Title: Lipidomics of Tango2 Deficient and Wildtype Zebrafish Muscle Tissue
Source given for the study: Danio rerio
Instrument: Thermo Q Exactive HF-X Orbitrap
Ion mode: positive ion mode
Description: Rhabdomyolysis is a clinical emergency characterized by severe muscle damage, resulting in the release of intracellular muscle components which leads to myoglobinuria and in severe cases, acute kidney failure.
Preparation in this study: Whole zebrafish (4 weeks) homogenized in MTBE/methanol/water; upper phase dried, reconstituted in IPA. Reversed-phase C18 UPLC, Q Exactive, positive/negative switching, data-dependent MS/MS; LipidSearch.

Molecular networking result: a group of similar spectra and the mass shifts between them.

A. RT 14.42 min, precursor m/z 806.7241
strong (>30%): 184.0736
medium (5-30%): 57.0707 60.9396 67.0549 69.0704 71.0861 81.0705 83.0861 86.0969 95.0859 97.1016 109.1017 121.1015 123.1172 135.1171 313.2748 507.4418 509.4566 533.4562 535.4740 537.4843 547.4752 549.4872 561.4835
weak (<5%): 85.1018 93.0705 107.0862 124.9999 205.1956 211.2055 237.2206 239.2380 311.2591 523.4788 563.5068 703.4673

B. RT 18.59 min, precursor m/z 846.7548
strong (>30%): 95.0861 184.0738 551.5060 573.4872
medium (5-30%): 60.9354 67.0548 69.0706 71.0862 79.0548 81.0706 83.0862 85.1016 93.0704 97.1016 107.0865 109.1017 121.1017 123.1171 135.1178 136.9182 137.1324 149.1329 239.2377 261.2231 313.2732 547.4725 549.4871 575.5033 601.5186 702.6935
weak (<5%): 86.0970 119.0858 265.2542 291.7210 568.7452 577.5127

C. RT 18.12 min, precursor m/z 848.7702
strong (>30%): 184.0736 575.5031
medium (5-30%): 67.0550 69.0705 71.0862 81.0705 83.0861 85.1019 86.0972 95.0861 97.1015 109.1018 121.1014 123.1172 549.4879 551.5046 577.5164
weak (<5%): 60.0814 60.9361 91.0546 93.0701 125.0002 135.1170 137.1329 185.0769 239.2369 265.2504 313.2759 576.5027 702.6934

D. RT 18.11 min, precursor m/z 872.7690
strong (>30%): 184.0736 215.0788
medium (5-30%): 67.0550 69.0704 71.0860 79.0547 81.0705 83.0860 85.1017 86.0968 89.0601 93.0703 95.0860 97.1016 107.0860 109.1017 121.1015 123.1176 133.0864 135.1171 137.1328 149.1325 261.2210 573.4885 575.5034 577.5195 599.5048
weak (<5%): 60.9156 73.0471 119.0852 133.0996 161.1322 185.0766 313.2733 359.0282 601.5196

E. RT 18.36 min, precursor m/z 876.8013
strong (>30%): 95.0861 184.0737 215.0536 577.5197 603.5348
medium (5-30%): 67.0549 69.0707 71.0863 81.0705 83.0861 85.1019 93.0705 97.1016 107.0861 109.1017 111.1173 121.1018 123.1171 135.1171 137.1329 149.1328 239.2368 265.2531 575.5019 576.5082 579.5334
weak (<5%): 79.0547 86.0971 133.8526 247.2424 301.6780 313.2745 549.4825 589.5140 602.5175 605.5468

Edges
C = A +C3H6 (42.0461)
B = A +C3H4 (40.0307)
D = C +C2 (23.9988)
E = C +C2H4 (28.0311)

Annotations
A: Fragment formulas: 95.0859 C7H11+, 81.0705 C6H9+. Level 3: TG 47:2 | C50H92O6 | [M+NH4]+. Sum composition; the individual chains are not resolved.
C: Main product ions: 551.5046 C35H67O4+, 549.4879 C35H65O4+, 109.1018 C8H13+, 95.0861 C7H11+, 86.0972 C5H12N+, 81.0705 C6H9+. Level 4: C53H102NO6+.
B: Fragment formulas: 551.5060 C35H67O4+, 95.0861 C7H11+. Level 3: TG 50:3 | C53H96O6 | [M+NH4]+. Sum composition; the individual chains are not resolved.
D: Level 3: TG 52:4 | C55H98O6 | [M+NH4]+. Only the total of carbons and double bonds is known.
E: Fragments: 577.5197 C37H69O4+, 95.0861 C7H11+, 83.0861 C6H11+, 81.0705 C6H9+. Level 3: TG 52:2 | C55H102O6 | [M+NH4]+. Only the total of carbons and double bonds is known.
